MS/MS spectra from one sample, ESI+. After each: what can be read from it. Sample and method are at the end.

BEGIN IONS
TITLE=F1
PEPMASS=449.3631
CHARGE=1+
57.0705 91 C4H9+
59.0497 49 C3H7O+
69.0703 28 C5H9+
71.0859 100 C5H11+
81.0702 22 C6H9+
83.0858 30 C6H11+
85.1014 59 C6H13+
89.0599 15
95.0858 37 C7H11+
97.1014 21 C7H13+
99.0443 25 C5H7O2+
109.1016 23 C8H13+
113.0599 28 C6H9O2+
125.0601 36 C7H9O2+
163.0757 16 C10H11O2+
403.3578 31 C27H47O2+ (loss of CH2O2)
431.3530 22 C28H47O3+ (loss of H2O)
449.3622 22 C28H49O4+ precursor
END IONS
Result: Best ion formula, uncertain: C28H49O4+. Eluted at 443 s.

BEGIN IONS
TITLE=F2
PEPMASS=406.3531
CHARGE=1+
57.0704 65 C4H9+
59.0497 45 C3H7O+
69.0703 21 C5H9+
71.0859 71 C5H11+
73.0288 100 C3H5O2+
83.0857 14 C6H11+
85.1014 46 C6H13+
87.0443 30 C4H7O2+
89.0598 80
95.0856 15 C7H11+
97.0648 11 C6H9O+
97.1012 11 C7H13+
103.0755 24 C5H11O2+
123.0805 22 C8H11O+
133.0861 45
149.0235 14
151.0966 33 C6H15O4+
195.1229 75 C8H19O5+
END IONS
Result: The ion is C22H48NO5+. Another ion of the same compound would help confirm this. Eluted at 434 s.

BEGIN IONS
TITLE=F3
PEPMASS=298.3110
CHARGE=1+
57.0704 12 C4H9+
60.0449 100 C2H6NO+
67.0547 4 C5H7+
69.0703 5 C5H9+
71.0859 10 C5H11+
81.0702 7 C6H9+
83.0857 3
85.1014 5 C6H13+
87.0443 5
89.0599 6
95.0857 7 C7H11+
97.1014 5 C7H13+
100.0758 5 C5H10NO+
109.1013 4 C8H13+
121.1014 5 C9H13+
133.0862 3
184.8891 20
298.3112 15 C19H40NO+ precursor
END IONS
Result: The ion is C19H40NO+. Eluted at 417 s.
Structure candidates for C19H39NO [M+H]+, most likely first: N-heptadecan-2-ylacetamide, CCCCCCCCCCCCCCCC(C)NC(C)=O, p=23% | N-heptadecylacetamide, CCCCCCCCCCCCCCCCCNC(C)=O, p=6% | something else, p=71%

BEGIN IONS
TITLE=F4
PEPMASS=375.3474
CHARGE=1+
57.0341 4 C3H5O+
57.0705 100 C4H9+
58.0738 5
59.0497 61 C3H7O+
69.0703 6 C5H9+
71.0859 77 C5H11+
81.0701 8 C6H9+
83.0858 9 C6H11+
85.1014 47 C6H13+
89.0599 4
95.0856 6 C7H11+
97.0649 6 C6H9O+
97.1013 6 C7H13+
109.1013 9 C8H13+
117.0913 5 C6H13O2+
123.0805 4 C8H11O+
135.1170 5 C10H15+
149.0237 13
END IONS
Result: C22H47O4+; most likely C22H46O4 as [M+H]+. No structure assigned. Eluted at 432 s.
Structure candidates for C22H46O4 [M+H]+, most likely first: 2-[2-[2-(11-methyldodecoxy)propoxy]propoxy]propan-1-ol, CC(C)CCCCCCCCCCOC(C)COC(C)COC(C)CO, p=9% | CCCCCCCCCCCCCOCC(C)OCC(C)OCC(C)O (in silico), p=7% | something else, p=84%

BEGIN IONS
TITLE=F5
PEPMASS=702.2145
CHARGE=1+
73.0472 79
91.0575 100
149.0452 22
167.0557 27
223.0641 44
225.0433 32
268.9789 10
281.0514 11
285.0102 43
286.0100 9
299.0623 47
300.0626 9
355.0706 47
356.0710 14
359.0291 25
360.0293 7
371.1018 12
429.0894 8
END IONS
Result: Unassigned. Eluted at 450 s.

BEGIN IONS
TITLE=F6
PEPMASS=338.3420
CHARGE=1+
55.0548 2
57.0704 2
60.0449 7 C2H6NO+
83.0858 4
88.0759 6 C4H10NO+
102.0915 5 C5H12NO+
256.2638 100 C16H34NO+ (loss of C6H10)
257.2673 18
338.3422 85 C22H44NO+ precursor
END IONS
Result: The ion is C22H44NO+. Likely class: Fatty Acyls. Eluted at 437 s.

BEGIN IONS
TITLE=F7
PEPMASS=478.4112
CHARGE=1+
57.0341 6 C3H5O+
57.0705 99 C4H9+
59.0497 58 C3H7O+
69.0703 7 C5H9+
71.0860 100 C5H11+
81.0702 5 C6H9+
83.0858 5 C6H11+
85.1014 63 C6H13+
87.0443 29 C4H7O2+
95.0856 5 C7H11+
97.1012 6 C7H13+
99.1170 6 C7H15+
109.1013 5 C8H13+
111.1170 4 C8H15+
113.1326 4 C8H17+
117.0912 13 C6H13O2+
241.2531 6 C16H33O+
299.2943 5 C19H39O2+
END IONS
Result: C26H56NO6+; most likely C26H52O6 as [M+NH4]+. No structure assigned. Eluted at 453 s.

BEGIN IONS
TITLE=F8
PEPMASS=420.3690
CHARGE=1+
57.0341 7 C3H5O+
57.0705 84 C4H9+
59.0497 50 C3H7O+
69.0703 6 C5H9+
71.0859 100 C5H11+
73.0289 6 C3H5O2+
81.0702 6 C6H9+
83.0858 8 C6H11+
85.1014 66 C6H13+
87.0443 39 C4H7O2+
95.0857 8 C7H11+
97.0650 5 C6H9O+
99.1170 7 C7H15+
109.1014 11 C8H13+
117.0912 14 C6H13O2+
149.0239 8
171.1384 7 C10H19O2+
183.2108 7 C13H27+
END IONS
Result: C23H50NO5+; most likely C23H46O5 as [M+NH4]+. No structure assigned. Eluted at 447 s.

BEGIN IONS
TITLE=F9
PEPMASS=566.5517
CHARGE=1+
57.0705 5 C4H9+
69.0703 3
71.0860 4
73.0288 7 C3H5O2+
81.0702 4 C6H9+
82.0655 5 C5H8N+
85.1014 3
89.0599 9
95.0857 3
107.0857 3
109.1014 4
121.1015 3
133.0863 4
149.0235 3
252.2690 10 C17H34N+
264.2690 100 C18H34N+
265.2725 19
282.2796 9 C18H36NO+
END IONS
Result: ceramide; Cer 18:1;O2/18:0; C36H71NO3; [M+H]+. Eluted at 410 s.

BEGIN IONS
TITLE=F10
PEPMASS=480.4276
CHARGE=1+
57.0705 18 C4H9+
69.0703 8 C5H9+
71.0859 19 C5H11+
81.0702 7 C6H9+
83.0857 8 C6H11+
85.1014 10 C6H13+
87.0442 4
89.0599 100
95.0856 7 C7H11+
97.1014 8 C7H13+
109.1013 9 C8H13+
123.1170 5 C9H15+
133.0861 51
137.1330 5 C10H17+
149.0234 9
177.1124 11
239.1495 9 C10H23O6+
283.1754 18
END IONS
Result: C26H58NO6+; most likely C26H54O6 as [M+NH4]+. No structure assigned. Eluted at 427 s.
Structure candidates for C26H54O6 [M+NH4]+, most likely first: 2-[2-[2-[2-(2-hexadecoxyethoxy)ethoxy]ethoxy]ethoxy]ethanol, CCCCCCCCCCCCCCCCOCCOCCOCCOCCOCCO, p=43% | something else, p=57%

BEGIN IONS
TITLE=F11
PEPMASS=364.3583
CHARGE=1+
55.0548 7 C4H7+
57.0704 7 C4H9+
69.0703 10 C5H9+
71.0859 5 C5H11+
81.0702 8 C6H9+
83.0858 23 C6H11+
89.0599 9
95.0857 7 C7H11+
97.1014 11 C7H13+
100.0758 4 C5H10NO+
100.1122 17 C6H14N+
109.1014 5 C8H13+
111.1170 5 C8H15+
121.1014 5 C9H13+
135.1171 5 C10H15+
151.0968 10
282.2795 6 C18H36NO+ (loss of C6H10)
364.3580 100 C24H46NO+ precursor
END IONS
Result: C24H46NO+; most likely C24H45NO as [M+H]+. No structure assigned. Eluted at 443 s.

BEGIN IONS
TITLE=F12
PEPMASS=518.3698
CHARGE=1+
57.0340 8 C3H5O+
57.0704 4
67.0546 5 C5H7+
69.0703 5 C5H9+
81.0701 6 C6H9+
83.0857 6 C6H11+
93.0700 4
95.0856 10 C7H11+
97.1014 5 C7H13+
109.1015 4 C8H13+
117.0548 4
121.1014 3
159.0654 100 C7H11O4+
160.0688 8
184.0735 4
265.2533 4 C18H33O+
381.3011 23 C23H41O4+
382.3035 5
END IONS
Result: C27H52NO8+; most likely C27H48O8 as [M+NH4]+. No structure assigned. Eluted at 420 s.
Structure candidates for C27H48O8 [M+NH4]+, most likely first: 2,3-diacetyloxypropyl 12-acetyloxyoctadecanoate, CCCCCCC(CCCCCCCCCCC(=O)OCC(COC(C)=O)OC(C)=O)OC(C)=O, p=45% | 1,3-diacetyloxypropan-2-yl 12-acetyloxyoctadecanoate, CCCCCCC(CCCCCCCCCCC(=O)OC(COC(C)=O)COC(C)=O)OC(C)=O, p=7% | CCCCCCCC(CCCCCCCCCC(=O)OCC(COC(C)=O)OC(C)=O)OC(C)=O, p=6% | 2,3-diacetyloxypropyl 9-acetyloxyoctadecanoate, CCCCCCCCCC(CCCCCCCC(=O)OCC(COC(C)=O)OC(C)=O)OC(C)=O, p=4% | 1,3-diacetyloxypropan-2-yl 10-acetyloxyoctadecanoate, CCCCCCCCC(CCCCCCCCC(=O)OC(COC(C)=O)COC(C)=O)OC(C)=O, p=3% | something else, p=35%

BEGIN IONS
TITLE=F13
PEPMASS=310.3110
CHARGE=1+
57.0704 2 C4H9+
60.0449 10 C2H6NO+
69.0702 2 C5H9+
71.0859 1 C5H11+
72.0811 7 C4H10N+
73.0286 1
81.0701 2 C6H9+
83.0857 1 C6H11+
87.0442 1
95.0855 2 C7H11+
97.0650 1 C6H9O+
97.1015 1 C7H13+
109.1013 2 C8H13+
121.1013 1 C9H13+
123.0805 1 C8H11O+
123.1170 1 C9H15+
256.2641 1 C16H34NO+ (loss of C4H6)
310.3107 100 C20H40NO+ precursor
END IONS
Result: The ion is C20H40NO+. Eluted at 432 s.

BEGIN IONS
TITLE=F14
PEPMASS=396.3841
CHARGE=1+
55.0548 4
57.0705 8 C4H9+
60.0449 100 C2H6NO+
67.0546 3
69.0703 7 C5H9+
71.0859 4
81.0701 9 C6H9+
83.0858 6 C6H11+
85.1014 3
89.0599 7
95.0857 11 C7H11+
97.1014 7 C7H13+
109.1015 10 C8H13+
121.1013 4
123.1170 6 C9H15+
135.1170 3
195.1231 3
379.3148 5
END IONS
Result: Best ion formula, uncertain: C25H50NO2+. Eluted at 422 s.

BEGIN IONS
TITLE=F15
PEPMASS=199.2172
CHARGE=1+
70.0655 3
72.0812 3
99.1044 4
100.1123 3
112.0997 2
128.1436 88 C8H18N+ (loss of C4H9N)
141.1388 73 C8H17N2+ (loss of C4H10)
142.1422 6
170.1780 100
171.1812 10
172.0758 3
199.2172 10 C12H27N2+ precursor
END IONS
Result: Level 4: C12H26N2 | [M+H]+. Eluted at 426 s.

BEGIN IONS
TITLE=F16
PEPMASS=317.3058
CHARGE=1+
57.0705 100 C4H9+
59.0497 98 C3H7O+
71.0859 82 C5H11+
72.0893 5
83.0857 5 C6H11+
85.1014 52 C6H13+
87.0442 4 C4H7O2+
95.0857 4 C7H11+
97.0650 6 C6H9O+
97.1014 5 C7H13+
99.1170 5 C7H15+
101.0600 4 C5H9O2+
109.1012 5 C8H13+
113.0598 6
115.0755 4
117.0912 11 C6H13O2+
123.0806 5
135.1017 4 C6H15O3+
END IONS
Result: C19H41O3+; most likely C19H40O3 as [M+H]+. No structure assigned. Eluted at 416 s.

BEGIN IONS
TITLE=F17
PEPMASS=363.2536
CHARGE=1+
57.0704 100 C4H9+
58.0738 5
89.0599 9
99.1170 3
133.0862 2
149.0236 89 C8H5O3+
150.0269 8
151.0967 12 C6H15O4+
167.0341 3
END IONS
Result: The ion is C22H35O4+. Likely class: Benzene and substituted derivatives. Eluted at 420 s.

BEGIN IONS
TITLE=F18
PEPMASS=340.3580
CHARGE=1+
57.0704 13 C4H9+
60.0449 100 C2H6NO+
61.0483 3
69.0703 5 C5H9+
71.0860 12 C5H11+
81.0702 4 C6H9+
83.0858 4 C6H11+
85.0762 3
85.1014 7 C6H13+
87.0442 3
95.0856 4 C7H11+
97.1013 3
109.1013 5 C8H13+
121.1014 2
123.0807 2
123.1170 3
296.2949 5 C19H38NO+ (loss of C3H8)
END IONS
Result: C22H46NO+; most likely C22H45NO as [M+H]+. No structure assigned. Eluted at 430 s.
Structure candidates for C22H45NO [M+H]+, most likely first: N-icosylacetamide, CCCCCCCCCCCCCCCCCCCCNC(C)=O, p=47% | something else, p=53%

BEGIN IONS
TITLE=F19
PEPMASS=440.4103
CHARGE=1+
57.0705 33 C4H9+
69.0703 73 C5H9+
81.0701 48 C6H9+
83.0858 43 C6H11+
89.0599 20
95.0857 79 C7H11+
97.1014 41 C7H13+
109.1014 100 C8H13+
111.0805 22 C7H11O+
111.1170 27 C8H15+
121.1014 29 C9H13+
123.1170 66 C9H15+
137.0965 21 C9H13O+
137.1327 29 C10H17+
151.1485 46 C11H19+
177.0549 62
405.3736 41 C27H49O2+ (loss of H2O + NH3)
423.3842 20 C27H51O3+ (loss of NH3)
END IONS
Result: The ion is C27H54NO3+. Eluted at 426 s.

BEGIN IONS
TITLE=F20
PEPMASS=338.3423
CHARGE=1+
55.0548 41 C4H7+
57.0704 76 C4H9+
69.0703 98 C5H9+
71.0859 49 C5H11+
81.0702 72 C6H9+
83.0858 100 C6H11+
95.0857 80 C7H11+
97.1013 98 C7H13+
107.0857 31 C8H11+
109.1014 49 C8H13+
111.1170 44 C8H15+
114.0915 30 C6H12NO+
121.1014 46 C9H13+
135.1171 47 C10H15+
149.1328 37 C11H17+
303.3049 36 C22H39+ (loss of H2O + NH3)
321.3158 38 C22H41O+ (loss of NH3)
338.3422 97 C22H44NO+ precursor
END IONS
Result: The ion is C22H44NO+. Likely class: Fatty Acyls. Eluted at 409 s.

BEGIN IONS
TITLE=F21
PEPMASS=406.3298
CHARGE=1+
57.0704 3
71.0859 3
87.0443 9 C4H7O2+
89.0599 8
133.0862 5
165.0185 3
175.0968 7
195.1229 8
360.3243 99 C22H43NNaO+ (loss of CH2O2)
361.3277 24
406.3297 100 C23H45NNaO3+ precursor
END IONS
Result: C23H45NNaO3+; most likely C23H45NO3 as [M+Na]+. No structure assigned. Another ion of the same compound would help confirm this. Eluted at 411 s.

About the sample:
Organism or sample type: Mus musculus
Mass spectrometer: Q Exactive
Run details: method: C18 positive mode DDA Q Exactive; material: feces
Study: Maternal Infant Mouse Antibiotics
Tags: antibiotics, milk
